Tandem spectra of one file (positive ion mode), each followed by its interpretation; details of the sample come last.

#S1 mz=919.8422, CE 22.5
tall (over 25%):
619.5568 [C39H73NO4+•],620.5612 [C39H74NO4+],618.5499,605.5392 [C38H71NO4+•],88.1120 [C5H14N+],606.5428 [C38H72NO4+]
medium (5 to 25%):
617.5436 [C35H73N2O6+],604.5357,579.5246,592.5269 [C37H70NO4+],719.6157 [C45H83O6+],88.0355,111.1170 [C8H15+],348.9086,185.1591,102.1398,305.0499,241.9873
-> Composition C57H111N2O6+; not identified further. Another ion of the same compound would help confirm this. It comes off at 888 s.

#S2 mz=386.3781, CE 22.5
tall (over 25%):
369.3512 [C27H45+ (loss of NH3)]
medium (5 to 25%):
147.1169 [C11H15+],161.1323 [C12H17+],135.1166 [C10H15+],243.2108 [C18H27+],149.1325 [C11H17+],175.1481 [C13H19+]
short (up to 5%):
95.0854 [C7H11+],71.0855 [C5H11+],109.1016 [C8H13+],259.2419 [C19H31+],189.1639,257.2272,233.2273,215.1804,203.1802,229.1957,247.2426,97.1015,123.1170,287.2748,273.2574,111.1171,121.1014,81.0700,217.1959,179.1802,219.2112
-> Composition C27H48N+; not identified further. Likely class: Steroids and steroid derivatives. It comes off at 885 s.

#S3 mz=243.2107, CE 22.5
tall (over 25%):
243.2106 [C18H27+ (precursor)]
medium (5 to 25%):
161.1326 [C12H17+ (loss of C6H10)],135.1169 [C10H15+]
short (up to 5%):
95.0859 [C7H11+],147.1170 [C11H15+ (loss of C7H12)],81.0699 [C6H9+],149.1325 [C11H17+ (loss of C7H10)],109.1012 [C8H13+],133.1005 [C10H13+],121.1011 [C9H13+],187.1485 [C14H19+ (loss of C4H8)],107.0852 [C8H11+]
-> Composition C18H27+; not identified further. It comes off at 887 s.

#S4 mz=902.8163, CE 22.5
tall (over 25%):
603.5350 [C39H71O4+]
medium (5 to 25%):
265.2523 [C18H33O+]
short (up to 5%):
67.0599,95.0855,81.0699,83.0855,339.2889,97.1012,109.1012,135.1167,247.2419,575.5041,121.1011,67.0557,69.0700,67.0540,111.1168,631.5661,149.1324,123.1168
-> [M+NH4]+ of TG 54:3, C57H104O6 (rule-based lipid annotation). It comes off at 873 s.

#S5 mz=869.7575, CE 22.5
tall (over 25%):
869.7571 [C54H102NaO6+ (precursor)]
short (up to 5%):
613.5161 [C38H70NaO4+],591.5374 [C38H71O4+],587.5079,601.5195,599.5042 [C37H68NaO4+],585.4846 [C36H66NaO4+],563.5041,230.1868,552.5942,193.8171,181.8355
-> Tentative composition C54H102NaO6+. It comes off at 889 s.

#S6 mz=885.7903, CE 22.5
tall (over 25%):
603.5346 [C39H71O4+]
medium (5 to 25%):
505.6605,449.9413,687.1695,231.0209,67.0596,474.2745,166.1844
-> Tentative composition C57H105O6+. It comes off at 877 s.

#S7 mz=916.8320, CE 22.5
tall (over 25%):
617.5503 [C40H73O4+],603.5348 [C39H71O4+]
medium (5 to 25%):
589.5195 [C38H69O4+],265.2525 [C18H33O+],631.5656 [C41H75O4+],95.0856 [C7H11+]
short (up to 5%):
83.0856 [C6H11+],97.1012,81.0699,109.1012,121.1011,279.2679,591.5354,135.1167,339.2890,629.5499,67.0545,67.0599,111.1168,69.0700,123.1168,643.5648,247.2416,645.5831,149.1327,577.5184,575.5034,619.5624
-> triacylglycerol; TG 55:3; C58H106O6; [M+NH4]+. Only the total of carbons and double bonds is known. It comes off at 885 s.

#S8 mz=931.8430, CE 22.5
tall (over 25%):
607.5552,606.5538,608.5563,632.5579 [C40H74NO4+],630.5445 [C40H72NO4+],631.5562 [C40H73NO4+•]
medium (5 to 25%):
205.1955 [C15H25+],271.2412 [C20H31+],629.5419,121.1009 [C9H13+],272.2473,340.2917,290.2560,136.1206,109.1012 [C8H13+],605.5400,369.3658,102.0098,88.1121 [C5H14N+]
-> Composition C58H111N2O6+; not identified further. Another ion of the same compound would help confirm this. It comes off at 888 s.

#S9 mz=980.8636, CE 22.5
tall (over 25%):
605.5497 [C39H73O4+],681.5806 [C45H77O4+],707.5980 [C47H79O4+],679.5632 [C45H75O4+],603.5355 [C39H71O4+],551.5053 [C35H67O4+],95.0854 [C7H11+],121.1013 [C9H13+],109.1013 [C8H13+]
medium (5 to 25%):
81.0699 [C6H9+],265.2518 [C18H33O+],653.5452,339.2889 [C21H39O3+],83.0856 [C6H11+],341.2837 [C24H37O+],123.1170 [C9H15+],85.1010 [C6H13+],107.0858 [C8H11+],71.0856 [C5H11+],93.0701 [C7H9+],69.0701 [C5H9+],135.1167 [C10H15+],171.1164 [C13H15+],137.1326 [C10H17+],133.1016 [C10H13+],97.1014 [C7H13+],145.1010 [C11H13+],147.1172 [C11H15+]
-> triacylglycerol; TG 60:6; C63H110O6; [M+NH4]+. It comes off at 888 s.

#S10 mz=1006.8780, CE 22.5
tall (over 25%):
707.5953 [C47H79O4+],603.5328 [C39H71O4+]
medium (5 to 25%):
631.5645 [C41H75O4+],353.3921,273.1188,95.0857 [C7H11+],81.1046,109.1012 [C8H13+],103.0030 [C3H3O4+],198.2032,121.1016 [C9H13+],205.8076
-> Lipid: TG 62:7 (C65H112O6, [M+NH4]+). It comes off at 885 s.

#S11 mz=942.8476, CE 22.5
tall (over 25%):
643.5653 [C42H75O4+],617.5496 [C40H73O4+]
medium (5 to 25%):
603.5322 [C39H71O4+],629.5529 [C41H73O4+],615.5338 [C40H71O4+],631.5619,657.5843 [C43H77O4+],577.5228,265.2533 [C18H33O+],109.1013 [C8H13+],589.5168 [C38H69O4+],669.5806 [C44H77O4+],591.5326 [C38H71O4+],81.0702 [C6H9+],97.1013 [C7H13+],95.0856 [C7H11+],83.0858 [C6H11+]
short (up to 5%):
645.5819 [C42H77O4+],121.1015 [C9H13+],619.5659 [C40H75O4+],123.1171,149.1326,655.5605,339.2900,601.5201,587.8188,135.1172,291.2693
-> Level 3: TG 57:4 | C60H108O6 | [M+NH4]+. It comes off at 888 s.

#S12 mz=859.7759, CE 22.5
tall (over 25%):
577.5191 [C37H69O4+],603.5360 [C39H71O4+],859.7701 [C55H103O6+ (precursor)]
medium (5 to 25%):
265.2539 [C18H33O+],95.0858 [C7H11+],83.0855 [C6H11+],313.2732 [C19H37O3+],109.1012 [C8H13+],97.1012 [C7H13+]
short (up to 5%):
239.2376 [C16H31O+],81.0697 [C6H9+],71.0857 [C5H11+],529.4928,381.2614,123.1166,69.0701
-> Ion C55H103O6+, likely [M+H]+ of C55H102O6; structure open. Likely class: Glycerolipids. It comes off at 875 s.

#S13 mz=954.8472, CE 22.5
tall (over 25%):
655.5660 [C43H75O4+],603.5348 [C39H71O4+]
medium (5 to 25%):
627.5347 [C41H71O4+],629.5480 [C41H73O4+],631.5654 [C41H75O4+],577.5187 [C37H69O4+],95.0855 [C7H11+],265.2530 [C18H33O+],81.0699 [C6H9+],681.5798 [C45H77O4+],121.1012 [C9H13+],339.2882 [C21H39O3+],657.5800 [C43H77O4+],317.2838 [C22H37O+],601.5215 [C39H69O4+],605.5497 [C39H73O4+],135.1173 [C10H15+],109.1012 [C8H13+],299.2730 [C22H35+],67.0545 [C5H7+],97.1014 [C7H13+],83.0856 [C6H11+],653.5467 [C43H73O4+],123.1169 [C9H15+],289.2529 [C20H33O+]
short (up to 5%):
575.5026 [C37H67O4+],271.2429 [C20H31+],683.5952 [C45H79O4+]
-> [M+NH4]+ of TG 58:5, C61H108O6 (rule-based lipid annotation). Only the total of carbons and double bonds is known. It comes off at 882 s.

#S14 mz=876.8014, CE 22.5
tall (over 25%):
577.5193 [C37H69O4+],603.5348 [C39H71O4+]
medium (5 to 25%):
575.5035 [C37H67O4+],605.5502 [C39H73O4+],265.2523 [C18H33O+]
short (up to 5%):
95.0855 [C7H11+],239.2369,81.0699,83.0855,109.1012,97.1012,339.2893,121.1012,247.2418,67.0596,135.1167,313.2733,71.0857,123.1168,69.0700,111.1169,67.0541,85.1012,549.4879,579.5331
-> [M+NH4]+ of TG 52:2, C55H102O6 (rule-based lipid annotation). Sum composition; the individual chains are not resolved. It comes off at 878 s.

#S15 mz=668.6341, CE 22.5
tall (over 25%):
369.3513 [C27H45+]
medium (5 to 25%):
147.1166 [C11H15+],135.1167 [C10H15+],161.1322 [C12H17+]
short (up to 5%):
243.2105 [C18H27+],175.1480 [C13H19+],215.1793,149.1328,203.1799,233.2268,109.1011,189.1640,259.2415,95.0853,121.1011,273.2579,111.1167,85.1012,179.1799,219.2100,287.2728,247.2423,97.1010,257.2263,123.1164,81.0699,83.0855,125.1325
-> CE 18:1, C45H78O2, [M+NH4]+; cholesteryl ester by its class-specific fragments. Double-bond position and branching are not determined. It comes off at 883 s.

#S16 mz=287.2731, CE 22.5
tall (over 25%):
287.2729 [C21H35+ (precursor)]
medium (5 to 25%):
175.1481 [C13H19+],135.1171 [C10H15+],189.1645 [C14H21+ (loss of C7H14)],133.1012 [C10H13+],203.1786 [C15H23+ (loss of C6H12)],147.1175 [C11H15+],105.8694,121.1018 [C9H13+],149.1321 [C11H17+]
-> Composition C21H35+; not identified further. It comes off at 886 s.

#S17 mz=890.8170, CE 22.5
tall (over 25%):
591.5346 [C38H71O4+],577.5190 [C37H69O4+],617.5500 [C40H73O4+]
medium (5 to 25%):
603.5347 [C39H71O4+],589.5189 [C38H69O4+],605.5502 [C39H73O4+],265.2524 [C18H33O+],95.0842
short (up to 5%):
563.5034 [C36H67O4+],97.0998,81.0687,109.0997,83.0843,135.1167,619.5646,121.0996,279.2679,111.1155,239.2366,71.0845,123.1166,247.2421,69.0689,85.0999,339.2895,251.2366,67.0533,137.1324
-> [M+NH4]+ of TG 53:2, C56H104O6 (rule-based lipid annotation). It comes off at 886 s.

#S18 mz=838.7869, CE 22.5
tall (over 25%):
565.5189 [C36H69O4+],551.5034 [C35H67O4+],537.4879 [C34H65O4+]
medium (5 to 25%):
579.5348 [C37H71O4+],95.0854 [C7H11+],239.2367 [C16H31O+],593.5503 [C38H73O4+],109.1011 [C8H13+],81.0699 [C6H9+]
short (up to 5%):
83.0855,71.0856,123.1168,97.1013,137.1326,523.4714,85.1012,566.5256
-> triacylglycerol; TG 49:0; C52H100O6; [M+NH4]+. It comes off at 884 s.

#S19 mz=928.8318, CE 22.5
tall (over 25%):
629.5505 [C41H73O4+],605.5497 [C39H73O4+],577.5191 [C37H69O4+],627.5349 [C41H71O4+],655.5655 [C43H75O4+],603.5347 [C39H71O4+]
medium (5 to 25%):
95.0855 [C7H11+],339.2893 [C21H39O3+],289.2524 [C20H33O+],631.5656 [C41H75O4+],81.0699 [C6H9+],109.1012 [C8H13+],265.2526 [C18H33O+],121.1011 [C9H13+],601.5186 [C39H69O4+],83.0856 [C6H11+],135.1168 [C10H15+],271.2421 [C20H31+],317.2841 [C22H37O+],341.3048 [C21H41O3+],123.1168 [C9H15+],67.0544 [C5H7+],97.1011 [C7H13+],299.2736 [C22H35+],579.5351 [C37H71O4+],69.0701 [C5H9+],71.0856 [C5H11+],313.2739 [C19H37O3+]
-> [M+NH4]+ of TG 56:4, C59H106O6 (rule-based lipid annotation). It comes off at 884 s.

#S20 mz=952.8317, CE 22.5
tall (over 25%):
679.5638 [C45H75O4+],653.5527 [C43H73O4+],579.5330 [C37H71O4+],95.0855 [C7H11+],651.5331 [C43H71O4+],577.5187 [C37H69O4+],551.5045 [C35H67O4+],631.5679 [C41H75O4+],603.5336 [C39H71O4+],629.5505 [C41H73O4+],605.5520 [C39H73O4+],81.0699 [C6H9+],313.2742 [C19H37O3+],121.1012 [C9H13+],131.0858 [C10H11+],109.1012 [C8H13+],339.2885 [C21H39O3+],93.0699 [C7H9+]
medium (5 to 25%):
97.1012 [C7H13+],133.1012 [C10H13+],69.0700 [C5H9+],83.0858 [C6H11+],159.1169 [C12H15+],123.1170 [C9H15+],67.0546 [C5H7+],935.8022 [C61H107O6+ (loss of NH3)],341.3059 [C21H41O3+],265.2526 [C18H33O+]
-> triacylglycerol; TG 58:6; C61H106O6; [M+NH4]+. It comes off at 874 s.

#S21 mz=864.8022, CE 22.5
tall (over 25%):
565.5190 [C36H69O4+],591.5346 [C38H71O4+],577.5190 [C37H69O4+]
medium (5 to 25%):
563.5034 [C36H67O4+],605.5499 [C39H73O4+],551.5034 [C35H67O4+],95.0855 [C7H11+],593.5504 [C38H73O4+],109.1012 [C8H13+],97.1012 [C7H13+],239.2368 [C16H31O+],265.2525 [C18H33O+],83.0855 [C6H11+],81.0699 [C6H9+]
short (up to 5%):
123.1169 [C9H15+],71.0857,549.4876,137.1327,85.1011,111.1168,69.0701,67.0544,619.5655,537.4882,151.1480,121.1011,135.1165,313.2732
-> triacylglycerol; TG 51:1; C54H102O6; [M+NH4]+. It comes off at 883 s.

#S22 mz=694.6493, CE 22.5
tall (over 25%):
369.3514 [C27H45+]
medium (5 to 25%):
243.2099 [C18H27+],147.1171 [C11H15+],369.3083
short (up to 5%):
233.2261 [C17H29+],161.1329 [C12H17+],579.5244,460.0262,135.1171,95.0850,215.1794,259.2429,408.2370,175.1472,231.2375,452.1924,149.1334,67.0587
-> Fragments are those of a cholesteryl ester. Mass fits CE 20:2, C47H80O2, as [M+NH4]+. It comes off at 886 s.

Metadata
Organism or sample type: Homo sapiens
Acquired on: Thermo Q Exactive Orbitrap
Study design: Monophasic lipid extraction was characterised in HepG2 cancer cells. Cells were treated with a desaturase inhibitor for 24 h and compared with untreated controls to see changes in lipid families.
This injection: time: 24 h; strain: HepG2; treatment: desaturase inhibitor; method: Reversed phase; Acquity CSH C18 (100 x 2.1mm, 1.7um); material: HepG2 cells
Data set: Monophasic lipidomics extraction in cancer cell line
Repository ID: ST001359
